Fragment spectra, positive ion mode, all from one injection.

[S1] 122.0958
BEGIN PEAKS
105.070,100% C8H9+ (loss of NH3)
122.098,19%
98.005,8%
79.053,4% C6H7+ (loss of C2H5N)
END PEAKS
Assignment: Ion formula C8H12N+; adduct and structure open. Class: Benzene and substituted derivatives. RT = 7.5 min

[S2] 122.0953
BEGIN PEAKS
105.069,100% C8H9+ (loss of NH3)
122.097,17% C8H12N+ (precursor)
98.012,12%
98.940,9%
106.073,9%
103.050,5%
END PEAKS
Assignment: Ion formula C8H12N+; adduct and structure open. Class: Benzene and substituted derivatives. RT = 7.6 min

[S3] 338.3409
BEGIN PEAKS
338.341,100% C22H44NO+ (precursor)
321.312,20% C22H41O+ (loss of NH3)
303.304,18% C22H39+ (loss of H2O + NH3)
83.085,18% C6H11+
111.116,14% C8H15+
97.099,10%
135.116,9% C10H15+
81.071,8% C6H9+
95.083,7%
156.135,6%
142.120,6%
170.151,6%
121.101,6% C9H13+
123.114,5%
125.099,5%
322.314,5%
149.133,4% C11H17+
205.193,4%
END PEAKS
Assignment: Ion C22H44NO+, likely [M+H]+ of C22H43NO; structure open. Class: Fatty Acyls. RT = 7.7 min

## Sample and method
Source given for the study: Homo sapiens
Instrument: maXis
Sample: extract: SPE, 100% methanol elution; material: culture supernatant; setting: anaerobic; strain: Propionibacterium acnes HL036PA2; method: C18 reverse phase, positive ESI, maXis Impact HD; medium: reinforced clostridial medium
Study: HMP cultures full set
